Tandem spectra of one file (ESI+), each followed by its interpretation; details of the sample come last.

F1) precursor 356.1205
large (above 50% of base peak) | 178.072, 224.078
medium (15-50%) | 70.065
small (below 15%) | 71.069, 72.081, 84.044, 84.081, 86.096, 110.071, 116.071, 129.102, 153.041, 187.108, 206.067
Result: C13H18N5O7+; most likely C13H17N5O7 as [M+H]+. No structure assigned. Likely class: Purine nucleosides. Estimated probability 0.96. Eluted at 456 s.
Peaks:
m/z 70.065 C4H8N+
m/z 84.081 C5H10N+
m/z 86.096 C5H12N+
m/z 178.072 C7H8N5O+
m/z 187.108 C8H15N2O3+
m/z 224.078 C8H10N5O3+
Chance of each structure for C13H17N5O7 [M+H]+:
CC(Nc1nc(O)c2ncn(C3OC(CO)C(O)C3O)c2n1)C(=O)O (0.39)
CC(C(=O)O)C12N=CN(C3OC(CO)C(O)C3O)C1=NC(=N)NC2=O (0.04)
other (0.57)

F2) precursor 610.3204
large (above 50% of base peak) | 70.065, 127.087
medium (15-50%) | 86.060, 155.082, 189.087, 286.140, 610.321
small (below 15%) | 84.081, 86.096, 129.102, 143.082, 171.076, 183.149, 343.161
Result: C27H44N7O9+; most likely C27H43N7O9 as [M+H]+. No structure assigned. Estimated probability 0.90. Eluted at 456 s.
Peaks:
m/z 70.065 C4H8N+
m/z 84.081 C5H10N+
m/z 86.060 C4H8NO+
m/z 86.096 C5H12N+
m/z 127.087 C6H11N2O+
m/z 129.102 C6H13N2O+
m/z 143.082 C6H11N2O2+
m/z 155.082 C7H11N2O2+
m/z 171.076 C7H11N2O3+
m/z 183.149 C10H19N2O+
m/z 189.087 C7H13N2O4+
m/z 343.161 C14H23N4O6+
m/z 610.321 C27H44N7O9+ precursor
Chance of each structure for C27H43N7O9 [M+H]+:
CC(C)CC(NC(=O)C1CCCN1C(=O)CNC(=O)C1CC(O)CN1C(=O)C1CCCN1C(=O)CN)C(=O)NCC(=O)O (in silico) (0.18)
other (0.82)

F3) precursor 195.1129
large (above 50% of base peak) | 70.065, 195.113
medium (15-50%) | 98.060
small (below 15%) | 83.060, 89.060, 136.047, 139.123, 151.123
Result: The ion is C10H15N2O2+. Estimated probability 1.00. Eluted at 459 s.
Peaks:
m/z 70.065 C4H8N+
m/z 98.060 C5H8NO+ (C5H7NO lost)
m/z 139.123 C8H15N2+ (C2O2 lost)
m/z 195.113 C10H15N2O2+ precursor

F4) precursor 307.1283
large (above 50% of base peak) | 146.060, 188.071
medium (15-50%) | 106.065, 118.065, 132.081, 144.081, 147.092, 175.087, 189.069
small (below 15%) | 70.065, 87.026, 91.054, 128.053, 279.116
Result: C15H19N2O5+; most likely C15H18N2O5 as [M+H]+. No structure assigned. Likely class: Carboxylic acids and derivatives. Estimated probability 0.96. Eluted at 456 s.
Peaks:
m/z 70.065 C4H8N+
m/z 91.054 C7H7+
m/z 106.065 C7H8N+
m/z 118.065 C8H8N+
m/z 132.081 C9H10N+
m/z 144.081 C10H10N+
m/z 146.060 C9H8NO+
m/z 147.092 C9H11N2+
m/z 175.087 C10H11N2O+
m/z 188.071 C11H10NO2+

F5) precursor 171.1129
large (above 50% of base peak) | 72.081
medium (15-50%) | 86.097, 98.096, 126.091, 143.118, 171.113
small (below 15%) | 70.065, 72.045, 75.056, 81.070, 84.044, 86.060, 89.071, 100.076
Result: The ion is C8H15N2O2+. Likely class: Carboxylic acids and derivatives. Estimated probability 1.00. Eluted at 458 s.
Peaks:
m/z 72.045 C3H6NO+ (C5H9NO lost)
m/z 72.081 C4H10N+ (C4H5NO2 lost)
m/z 86.097 C5H12N+ (C3H3NO2 lost)
m/z 98.096 C6H12N+ (C2H3NO2 lost)
m/z 100.076 C5H10NO+ (C3H5NO lost)
m/z 126.091 C7H12NO+ (CH3NO lost)
m/z 143.118 C7H15N2O+ (CO lost)
m/z 171.113 C8H15N2O2+ precursor

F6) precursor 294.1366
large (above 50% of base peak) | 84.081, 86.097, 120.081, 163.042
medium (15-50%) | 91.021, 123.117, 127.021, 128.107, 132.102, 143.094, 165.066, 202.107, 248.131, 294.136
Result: Unknown. Eluted at 465 s.

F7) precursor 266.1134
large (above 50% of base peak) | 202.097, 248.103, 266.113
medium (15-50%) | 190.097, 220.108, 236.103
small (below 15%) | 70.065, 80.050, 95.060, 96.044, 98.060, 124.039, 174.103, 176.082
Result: C12H16N3O4+; most likely C12H15N3O4 as [M+H]+. No structure assigned. Estimated probability 0.78. Eluted at 456 s.
Peaks:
m/z 70.065 C4H8N+
m/z 80.050 C5H6N+
m/z 95.060 C5H7N2+
m/z 96.044 C5H6NO+
m/z 124.039 C6H6NO2+
m/z 174.103 C10H12N3+ (C2H4O4 lost)
m/z 190.097 C10H12N3O+ (C2H4O3 lost)
m/z 202.097 C11H12N3O+ (CH2O2 + H2O lost)
m/z 220.108 C11H14N3O2+ (CH2O2 lost)
m/z 236.103 C11H14N3O3+ (CH2O lost)
m/z 248.103 C12H14N3O3+ (H2O lost)
m/z 266.113 C12H16N3O4+ precursor

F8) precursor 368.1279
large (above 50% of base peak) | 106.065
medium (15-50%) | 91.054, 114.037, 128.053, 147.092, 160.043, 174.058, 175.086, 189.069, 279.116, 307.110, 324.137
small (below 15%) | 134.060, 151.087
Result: C16H22N3O5S+; most likely C16H21N3O5S as [M+H]+. No structure assigned. Likely class: Carboxylic acids and derivatives. Estimated probability 0.94. Eluted at 461 s.
Peaks:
m/z 91.054 C7H7+
m/z 106.065 C7H8N+
m/z 114.037 C5H8NS+
m/z 128.053 C6H10NS+
m/z 134.060 C8H8NO+
m/z 147.092 C9H11N2+
m/z 151.087 C8H11N2O+
m/z 160.043 C6H10NO2S+
m/z 174.058 C7H12NO2S+
m/z 175.086 C10H11N2O+
m/z 279.116 C14H19N2O2S+ (C2H3NO3 lost)
m/z 307.110 C15H19N2O3S+ (CH3NO2 lost)
m/z 324.137 C15H22N3O3S+ (CO2 lost)
Chance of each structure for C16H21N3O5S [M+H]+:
CC1(C)SC(C(NC(=O)C(N)c2ccccc2)C(=O)O)NC1C(=O)O (0.48)
other (0.52)

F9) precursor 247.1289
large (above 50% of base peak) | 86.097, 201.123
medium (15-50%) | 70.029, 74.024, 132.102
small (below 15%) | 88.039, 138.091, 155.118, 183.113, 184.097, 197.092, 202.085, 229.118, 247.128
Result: C10H19N2O5+; most likely C10H18N2O5 as [M+H]+. No structure assigned. Estimated probability 0.99. Eluted at 465 s.
Peaks:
m/z 70.029 C3H4NO+
m/z 74.024 C2H4NO2+
m/z 86.097 C5H12N+
m/z 132.102 C6H14NO2+
m/z 155.118 C8H15N2O+ (C2H4O4 lost)
m/z 201.123 C9H17N2O3+ (CH2O2 lost)
m/z 247.128 C10H19N2O5+ precursor
Chance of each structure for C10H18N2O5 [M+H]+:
beta-Aspartylleucine, CC(C)CC(NC(=O)CC(N)C(=O)O)C(=O)O (0.43)
Asp-Ile, CCC(C)C(NC(=O)C(N)CC(=O)O)C(=O)O (0.03)
other (0.54)

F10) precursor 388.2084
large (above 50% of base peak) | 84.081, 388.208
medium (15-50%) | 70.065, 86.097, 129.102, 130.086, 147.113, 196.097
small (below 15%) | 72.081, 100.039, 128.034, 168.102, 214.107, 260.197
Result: C17H30N3O7+; most likely C17H29N3O7 as [M+H]+. No structure assigned. Estimated probability 0.99. Eluted at 464 s.
Peaks:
m/z 70.065 C4H8N+
m/z 72.081 C4H10N+
m/z 84.081 C5H10N+
m/z 86.097 C5H12N+
m/z 100.039 C4H6NO2+
m/z 128.034 C5H6NO3+
m/z 129.102 C6H13N2O+
m/z 130.086 C6H12NO2+
m/z 147.113 C6H15N2O2+
m/z 168.102 C9H14NO2+
m/z 196.097 C10H14NO3+
m/z 214.107 C10H16NO4+
m/z 260.197 C12H26N3O3+
m/z 388.208 C17H30N3O7+ precursor
Chance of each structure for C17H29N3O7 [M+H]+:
CCC(C)C(NC(=O)C(=O)CCC(=O)O)C(=O)NC(CCCCN)C(=O)O (in silico) (0.06)
CC(C)CC(NC(=O)C(=O)CCC(=O)O)C(=O)NC(CCCCN)C(=O)O (in silico) (0.04)
other (0.90)

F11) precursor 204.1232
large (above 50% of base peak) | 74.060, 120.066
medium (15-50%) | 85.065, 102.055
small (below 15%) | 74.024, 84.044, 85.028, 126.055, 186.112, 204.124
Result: The ion is C9H18NO4+. Likely class: Carboxylic acids and derivatives. Estimated probability 1.00. Eluted at 461 s.
Peaks:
m/z 74.024 C2H4NO2+
m/z 74.060 C3H8NO+
m/z 85.065 C5H9O+
m/z 102.055 C4H8NO2+
m/z 120.066 C4H10NO3+ (C5H8O lost)
m/z 204.124 C9H18NO4+ precursor

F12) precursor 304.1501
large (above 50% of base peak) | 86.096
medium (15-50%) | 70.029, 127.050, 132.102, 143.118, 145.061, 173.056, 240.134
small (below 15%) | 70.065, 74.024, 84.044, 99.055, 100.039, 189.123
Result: C12H22N3O6+; most likely C12H21N3O6 as [M+H]+. No structure assigned. Likely class: Polypeptides. Estimated probability 0.98. Eluted at 459 s.
Peaks:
m/z 70.029 C3H4NO+
m/z 70.065 C4H8N+
m/z 74.024 C2H4NO2+
m/z 84.044 C4H6NO+
m/z 86.096 C5H12N+
m/z 99.055 C4H7N2O+
m/z 100.039 C4H6NO2+
m/z 127.050 C5H7N2O2+
m/z 132.102 C6H14NO2+
m/z 143.118 C7H15N2O+
m/z 145.061 C5H9N2O3+
m/z 173.056 C6H9N2O4+
m/z 189.123 C8H17N2O3+
m/z 240.134 C11H18N3O3+ (CH2O2 + H2O lost)
Chance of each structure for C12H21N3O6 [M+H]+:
Asp-Gly-Leu, CC(C)CC(NC(=O)CNC(=O)C(N)CC(=O)O)C(=O)O (0.16)
Asp-Gly-Ile, CCC(C)C(NC(=O)CNC(=O)C(N)CC(=O)O)C(=O)O (0.09)
other (0.75)

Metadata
Sample origin: Ampelomyces
Instrument: Q Exactive
Material: fungal Filtrate
Extract: methanol-water (1:1)
Method: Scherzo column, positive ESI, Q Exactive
Project: Tomato Endophyte Positive Mode
